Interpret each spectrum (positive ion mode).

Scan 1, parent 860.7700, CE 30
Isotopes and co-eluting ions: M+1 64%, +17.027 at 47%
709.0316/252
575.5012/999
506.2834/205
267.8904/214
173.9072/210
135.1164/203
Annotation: Level 3: TG 51:3 | C54H98O6 | [M+NH4]+. Eluted at 22.6 min.
Fragment ions: 135.1164 = C10H15+ | 575.5012 = C37H67O4+

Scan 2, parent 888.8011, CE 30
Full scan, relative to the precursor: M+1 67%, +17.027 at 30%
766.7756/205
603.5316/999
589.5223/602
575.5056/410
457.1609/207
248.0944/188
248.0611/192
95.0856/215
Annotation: Level 3: TG 53:3 | C56H102O6 | [M+NH4]+. Eluted at 22.6 min.
Fragment ions: 95.0856 = C7H11+

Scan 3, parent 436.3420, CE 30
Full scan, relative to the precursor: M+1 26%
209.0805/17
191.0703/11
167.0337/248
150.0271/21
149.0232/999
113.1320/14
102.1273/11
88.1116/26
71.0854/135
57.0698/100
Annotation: Ion C26H46NO4+, likely [M+NH4]+ of C26H42O4; structure open. Likely class: Benzene and substituted derivatives. Eluted at 22.6 min.
Fragment ions: 57.0698 = C4H9+ | 71.0854 = C5H11+ | 149.0232 = C8H5O3+ | 167.0337 = C8H7O4+

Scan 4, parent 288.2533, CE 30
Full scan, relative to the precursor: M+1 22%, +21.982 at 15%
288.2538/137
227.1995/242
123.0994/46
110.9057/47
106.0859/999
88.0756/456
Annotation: [M+H]+ of C16H33NO3: Lauryl diethanolamide, CCCCCCCCCCCC(=O)N(CCO)CCO, or an isomer much like it. Likely class: Fatty Acyls. Eluted at 22.6 min.
Chance of each structure for C16H33NO3 [M+H]+: Lauryl diethanolamide, CCCCCCCCCCCC(=O)N(CCO)CCO, p=0.16 | something else, p=0.84
Fragment ions: 88.0756 = C4H10NO+ | 106.0859 = C4H12NO2+ loss of C12H22O | 227.1995 = C14H27O2+ loss of C2H7NO | 288.2538 = precursor

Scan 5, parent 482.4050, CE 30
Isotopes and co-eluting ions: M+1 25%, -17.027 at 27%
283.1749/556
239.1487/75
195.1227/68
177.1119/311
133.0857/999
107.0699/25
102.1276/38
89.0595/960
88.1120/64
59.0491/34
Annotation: Ion C25H56NO7+, likely [M+NH4]+ of C25H52O7; structure open. Likely class: Organooxygen compounds. Eluted at 22.6 min.
Chance of each structure for C25H52O7 [M+NH4]+: CCCCCCCCCCCCCOCCOCCOCCOCCOCCOCCO, p=0.28 | CCCCCCCCCCCC(C)OCCOCCOCCOCCOCCOCCO (in silico), p=0.06 | something else, p=0.66
Fragment ions: 195.1227 = C8H19O5+ | 239.1487 = C10H23O6+ | 283.1749 = C12H27O7+ loss of C13H29N

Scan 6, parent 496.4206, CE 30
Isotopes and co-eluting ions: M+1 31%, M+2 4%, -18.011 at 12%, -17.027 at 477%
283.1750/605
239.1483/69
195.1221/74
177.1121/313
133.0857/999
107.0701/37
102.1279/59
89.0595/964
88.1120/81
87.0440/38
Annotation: Ion C26H58NO7+, likely [M+NH4]+ of C26H54O7; structure open. Likely class: Organooxygen compounds. Eluted at 22.6 min.
Chance of each structure for C26H54O7 [M+NH4]+: 3,6,9,12,15,18-Hexaoxadotriacontan-1-ol, CCCCCCCCCCCCCCOCCOCCOCCOCCOCCOCCO, p=0.30 | CCCCCCCCCCCCC(C)OCCOCCOCCOCCOCCOCCO (in silico), p=0.07 | something else, p=0.63
Fragment ions: 195.1221 = C8H19O5+ | 239.1483 = C10H23O6+ | 283.1750 = C12H27O7+

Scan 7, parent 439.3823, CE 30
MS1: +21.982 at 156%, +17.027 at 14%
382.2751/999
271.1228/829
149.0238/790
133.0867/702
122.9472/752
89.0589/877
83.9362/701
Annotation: Unknown. Eluted at 22.6 min.

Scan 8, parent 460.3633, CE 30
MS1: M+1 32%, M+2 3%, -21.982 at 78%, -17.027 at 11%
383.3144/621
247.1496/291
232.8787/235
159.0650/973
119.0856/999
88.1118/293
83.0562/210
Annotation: The ion is C25H50NO6+. Eluted at 22.6 min.
Fragment ions: 119.0856 = C9H11+ | 159.0650 = C7H11O4+ | 383.3144 = C23H43O4+ loss of C2H7NO2

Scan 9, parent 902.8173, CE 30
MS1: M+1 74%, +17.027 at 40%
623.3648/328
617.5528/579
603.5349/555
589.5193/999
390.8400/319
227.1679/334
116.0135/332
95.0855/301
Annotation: Level 3: TG 54:3 | C57H104O6 | [M+NH4]+. Eluted at 22.6 min.
Fragment ions: 95.0855 = C7H11+ | 589.5193 = C38H69O4+ | 603.5349 = C39H71O4+

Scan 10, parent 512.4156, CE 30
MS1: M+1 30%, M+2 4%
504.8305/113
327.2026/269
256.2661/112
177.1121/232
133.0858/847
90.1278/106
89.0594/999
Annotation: Ion C26H58NO8+, likely [M+NH4]+ of C26H54O8; structure open. Likely class: Organooxygen compounds. Eluted at 22.6 min.
Chance of each structure for C26H54O8 [M+NH4]+: Dodecylheptaglycol, CCCCCCCCCCCCOCCOCCOCCOCCOCCOCCOCCO, p=0.30 | CCCCCCCCCCC(C)OCCOCCOCCOCCOCCOCCOCCO (in silico), p=0.05 | something else, p=0.65
Fragment ions: 89.0594 = C4H9O2+ | 133.0858 = C6H13O3+ | 177.1121 = C8H17O4+

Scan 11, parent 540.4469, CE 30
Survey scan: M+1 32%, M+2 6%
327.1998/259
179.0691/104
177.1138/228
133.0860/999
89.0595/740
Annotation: The ion is C28H62NO8+. Eluted at 22.7 min.
Fragment ions: 179.0691 = C10H11O3+ | 327.1998 = C14H31O8+

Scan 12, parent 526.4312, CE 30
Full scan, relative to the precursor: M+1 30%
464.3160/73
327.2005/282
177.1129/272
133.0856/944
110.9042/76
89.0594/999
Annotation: Ion C27H60NO8+, likely [M+NH4]+ of C27H56O8; structure open. Likely class: Organooxygen compounds. Eluted at 22.7 min.
Chance of each structure for C27H56O8 [M+NH4]+: CCCCCCCCCCCCCOCCOCCOCCOCCOCCOCCOCCO, p=0.19 | CCCCCCCCCCCC(C)OCCOCCOCCOCCOCCOCCOCCO (in silico), p=0.10 | something else, p=0.71
Fragment ions: 327.2005 = C14H31O8+ loss of C13H29N

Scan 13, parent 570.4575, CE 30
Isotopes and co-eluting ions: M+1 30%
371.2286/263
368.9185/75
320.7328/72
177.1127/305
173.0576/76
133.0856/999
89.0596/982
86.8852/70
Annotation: Ion C29H64NO9+, likely [M+NH4]+ of C29H60O9; structure open. Likely class: Organooxygen compounds. Eluted at 22.7 min.
Chance of each structure for C29H60O9 [M+NH4]+: CCCCCCCCCCCC(C)OCCOCCOCCOCCOCCOCCOCCOCCO, p=0.26 | CCCCCCCCCCCCCOCCOCCOCCOCCOCCOCCOCCOCCO, p=0.14 | CCCCCCCCCCC(CC)OCCOCCOCCOCCOCCOCCOCCOCCO (in silico), p=0.04 | CCCCCCC(CCCCCC)OCCOCCOCCOCCOCCOCCOCCOCCO (in silico), p=0.03 | something else, p=0.53
Fragment ions: 89.0596 = C4H9O2+ | 133.0856 = C6H13O3+ | 177.1127 = C8H17O4+

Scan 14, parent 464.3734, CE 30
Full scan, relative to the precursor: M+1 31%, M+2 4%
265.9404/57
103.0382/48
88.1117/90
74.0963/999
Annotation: The ion is C28H50NO4+. Eluted at 22.7 min.
Fragment ions: 74.0963 = C4H12N+ | 88.1117 = C5H14N+ | 103.0382 = C4H7O3+

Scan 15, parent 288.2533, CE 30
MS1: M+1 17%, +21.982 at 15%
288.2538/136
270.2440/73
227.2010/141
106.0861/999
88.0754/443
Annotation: [M+H]+ of C16H33NO3: Lauryl diethanolamide, CCCCCCCCCCCC(=O)N(CCO)CCO, or an isomer much like it. Likely class: Fatty Acyls. Eluted at 22.7 min.
Chance of each structure for C16H33NO3 [M+H]+: Lauryl diethanolamide, CCCCCCCCCCCC(=O)N(CCO)CCO, p=0.16 | something else, p=0.84
Fragment ions: 88.0754 = C4H10NO+ | 106.0861 = C4H12NO2+ loss of C12H22O | 227.2010 = C14H27O2+ loss of C2H7NO | 288.2538 = precursor

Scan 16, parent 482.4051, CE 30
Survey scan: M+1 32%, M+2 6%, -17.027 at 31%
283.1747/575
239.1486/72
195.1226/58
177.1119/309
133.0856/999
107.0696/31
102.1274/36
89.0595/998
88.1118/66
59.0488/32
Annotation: Ion C25H56NO7+, likely [M+NH4]+ of C25H52O7; structure open. Eluted at 22.7 min.
Chance of each structure for C25H52O7 [M+NH4]+: CCCCCCCCCCCCCOCCOCCOCCOCCOCCOCCO, p=0.28 | CCCCCCCCCCCC(C)OCCOCCOCCOCCOCCOCCO (in silico), p=0.06 | something else, p=0.66
Fragment ions: 195.1226 = C8H19O5+ | 239.1486 = C10H23O6+ | 283.1747 = C12H27O7+ loss of C13H29N

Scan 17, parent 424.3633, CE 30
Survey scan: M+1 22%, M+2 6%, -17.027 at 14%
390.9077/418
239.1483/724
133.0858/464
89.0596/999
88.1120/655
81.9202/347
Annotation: The ion is C22H50NO6+. Likely class: Organooxygen compounds. Eluted at 22.7 min.
Fragment ions: 239.1483 = C10H23O6+ loss of C12H27N

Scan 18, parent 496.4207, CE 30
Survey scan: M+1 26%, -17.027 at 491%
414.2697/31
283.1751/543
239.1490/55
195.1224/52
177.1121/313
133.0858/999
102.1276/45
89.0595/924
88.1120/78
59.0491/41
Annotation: Ion C26H58NO7+, likely [M+NH4]+ of C26H54O7; structure open. Likely class: Organooxygen compounds. Eluted at 22.7 min.
Chance of each structure for C26H54O7 [M+NH4]+: 3,6,9,12,15,18-Hexaoxadotriacontan-1-ol, CCCCCCCCCCCCCCOCCOCCOCCOCCOCCOCCO, p=0.30 | CCCCCCCCCCCCC(C)OCCOCCOCCOCCOCCOCCO (in silico), p=0.07 | something else, p=0.63
Fragment ions: 59.0491 = C3H7O+ | 195.1224 = C8H19O5+ | 239.1490 = C10H23O6+ | 283.1751 = C12H27O7+

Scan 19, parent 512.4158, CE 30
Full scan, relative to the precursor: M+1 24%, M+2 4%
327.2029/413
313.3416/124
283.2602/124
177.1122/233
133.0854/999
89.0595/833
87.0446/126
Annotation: Ion C26H58NO8+, likely [M+NH4]+ of C26H54O8; structure open. Likely class: Organooxygen compounds. Eluted at 22.7 min.
Chance of each structure for C26H54O8 [M+NH4]+: Dodecylheptaglycol, CCCCCCCCCCCCOCCOCCOCCOCCOCCOCCOCCO, p=0.30 | CCCCCCCCCCC(C)OCCOCCOCCOCCOCCOCCOCCO (in silico), p=0.05 | something else, p=0.65
Fragment ions: 87.0446 = C4H7O2+ | 89.0595 = C4H9O2+ | 133.0854 = C6H13O3+ | 177.1122 = C8H17O4+

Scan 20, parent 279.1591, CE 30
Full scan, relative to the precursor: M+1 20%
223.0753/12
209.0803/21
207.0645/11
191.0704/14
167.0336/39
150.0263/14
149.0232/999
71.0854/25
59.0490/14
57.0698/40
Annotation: The ion is C16H23O4+. Likely class: Benzene and substituted derivatives. Eluted at 22.7 min.
Fragment ions: 149.0232 = C8H5O3+ loss of C8H18O

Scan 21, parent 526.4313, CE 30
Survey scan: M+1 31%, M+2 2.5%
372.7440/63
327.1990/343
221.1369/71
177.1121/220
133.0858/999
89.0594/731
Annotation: Ion C27H60NO8+, likely [M+NH4]+ of C27H56O8; structure open. Likely class: Organooxygen compounds. Eluted at 22.8 min.
Chance of each structure for C27H56O8 [M+NH4]+: CCCCCCCCCCCCCOCCOCCOCCOCCOCCOCCOCCO, p=0.19 | CCCCCCCCCCCC(C)OCCOCCOCCOCCOCCOCCOCCO (in silico), p=0.10 | something else, p=0.71

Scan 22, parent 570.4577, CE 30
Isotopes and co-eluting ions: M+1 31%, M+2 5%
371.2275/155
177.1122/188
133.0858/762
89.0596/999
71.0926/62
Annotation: Ion C29H64NO9+, likely [M+NH4]+ of C29H60O9; structure open. Likely class: Organooxygen compounds. Eluted at 22.8 min.
Chance of each structure for C29H60O9 [M+NH4]+: CCCCCCCCCCCC(C)OCCOCCOCCOCCOCCOCCOCCOCCO, p=0.26 | CCCCCCCCCCCCCOCCOCCOCCOCCOCCOCCOCCOCCO, p=0.14 | CCCCCCCCCCC(CC)OCCOCCOCCOCCOCCOCCOCCOCCO (in silico), p=0.04 | CCCCCCC(CCCCCC)OCCOCCOCCOCCOCCOCCOCCOCCO (in silico), p=0.03 | something else, p=0.53
Fragment ions: 89.0596 = C4H9O2+ | 133.0858 = C6H13O3+ | 177.1122 = C8H17O4+ | 371.2275 = C16H35O9+ loss of C13H29N

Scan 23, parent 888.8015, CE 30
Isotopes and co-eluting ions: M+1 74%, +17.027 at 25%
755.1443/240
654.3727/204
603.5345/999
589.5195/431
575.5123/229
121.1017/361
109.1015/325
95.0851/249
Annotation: The ion is C56H106NO6+. Eluted at 22.8 min.
Fragment ions: 95.0851 = C7H11+ | 109.1015 = C8H13+ | 121.1017 = C9H13+ | 589.5195 = C38H69O4+ | 603.5345 = C39H71O4+

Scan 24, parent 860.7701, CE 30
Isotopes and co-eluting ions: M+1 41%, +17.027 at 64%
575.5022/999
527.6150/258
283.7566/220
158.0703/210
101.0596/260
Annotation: Level 3: TG 51:3 | C54H98O6 | [M+NH4]+. Eluted at 22.8 min.
Fragment ions: 101.0596 = C5H9O2+ | 575.5022 = C37H67O4+

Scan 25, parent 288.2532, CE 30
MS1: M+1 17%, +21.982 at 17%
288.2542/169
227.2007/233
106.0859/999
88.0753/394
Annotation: [M+H]+ of C16H33NO3: Lauryl diethanolamide, CCCCCCCCCCCC(=O)N(CCO)CCO, or an isomer much like it. Likely class: Fatty Acyls. Eluted at 22.8 min.
Chance of each structure for C16H33NO3 [M+H]+: Lauryl diethanolamide, CCCCCCCCCCCC(=O)N(CCO)CCO, p=0.16 | something else, p=0.84
Fragment ions: 88.0753 = C4H10NO+ | 106.0859 = C4H12NO2+ loss of C12H22O | 227.2007 = C14H27O2+ loss of C2H7NO | 288.2542 = precursor

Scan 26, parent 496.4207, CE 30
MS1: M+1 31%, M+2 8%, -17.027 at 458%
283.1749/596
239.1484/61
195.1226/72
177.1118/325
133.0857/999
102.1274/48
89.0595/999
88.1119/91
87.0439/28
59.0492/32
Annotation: Ion C26H58NO7+, likely [M+NH4]+ of C26H54O7; structure open. Likely class: Organooxygen compounds. Eluted at 22.8 min.
Chance of each structure for C26H54O7 [M+NH4]+: 3,6,9,12,15,18-Hexaoxadotriacontan-1-ol, CCCCCCCCCCCCCCOCCOCCOCCOCCOCCOCCO, p=0.30 | CCCCCCCCCCCCC(C)OCCOCCOCCOCCOCCOCCO (in silico), p=0.07 | something else, p=0.63
Fragment ions: 195.1226 = C8H19O5+ | 239.1484 = C10H23O6+ | 283.1749 = C12H27O7+

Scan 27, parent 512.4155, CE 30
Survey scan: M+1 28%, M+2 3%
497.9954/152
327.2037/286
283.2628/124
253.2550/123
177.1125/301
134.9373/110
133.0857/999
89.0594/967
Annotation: Ion C26H58NO8+, likely [M+NH4]+ of C26H54O8; structure open. Eluted at 22.8 min.
Chance of each structure for C26H54O8 [M+NH4]+: Dodecylheptaglycol, CCCCCCCCCCCCOCCOCCOCCOCCOCCOCCOCCO, p=0.30 | CCCCCCCCCCC(C)OCCOCCOCCOCCOCCOCCOCCO (in silico), p=0.05 | something else, p=0.65
Fragment ions: 89.0594 = C4H9O2+ | 133.0857 = C6H13O3+ | 177.1125 = C8H17O4+

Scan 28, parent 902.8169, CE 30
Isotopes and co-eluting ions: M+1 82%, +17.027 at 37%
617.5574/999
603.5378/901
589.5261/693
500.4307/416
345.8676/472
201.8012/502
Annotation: The ion is C57H108NO6+. Eluted at 22.8 min.
Fragment ions: 500.4307 = C29H58NO5+

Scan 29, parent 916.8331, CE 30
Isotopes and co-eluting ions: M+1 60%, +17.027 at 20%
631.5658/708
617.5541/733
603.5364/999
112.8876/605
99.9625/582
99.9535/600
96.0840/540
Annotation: triacylglycerol; TG 55:3; C58H106O6; [M+NH4]+. Eluted at 22.8 min.
Fragment ions: 631.5658 = C41H75O4+

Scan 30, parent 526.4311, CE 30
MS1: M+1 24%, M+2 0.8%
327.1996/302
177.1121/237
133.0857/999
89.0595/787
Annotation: Ion C27H60NO8+, likely [M+NH4]+ of C27H56O8; structure open. Likely class: Organooxygen compounds. Eluted at 22.8 min.
Chance of each structure for C27H56O8 [M+NH4]+: CCCCCCCCCCCCCOCCOCCOCCOCCOCCOCCOCCO, p=0.19 | CCCCCCCCCCCC(C)OCCOCCOCCOCCOCCOCCOCCO (in silico), p=0.10 | something else, p=0.71

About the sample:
Species: Caenorhabditis elegans
Mass spectrometer: Thermo Orbitrap ID-X Tribrid
Study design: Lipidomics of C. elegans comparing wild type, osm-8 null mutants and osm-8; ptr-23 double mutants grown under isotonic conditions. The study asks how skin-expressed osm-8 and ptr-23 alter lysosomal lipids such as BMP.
Method: positive mode lipidomics, C18
Time: day 1 adult
Medium: NGM plates with OP50, 51 mM NaCl
Genotype: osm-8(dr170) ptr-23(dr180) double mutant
Material: whole worms (day 1 adults)
Dataset: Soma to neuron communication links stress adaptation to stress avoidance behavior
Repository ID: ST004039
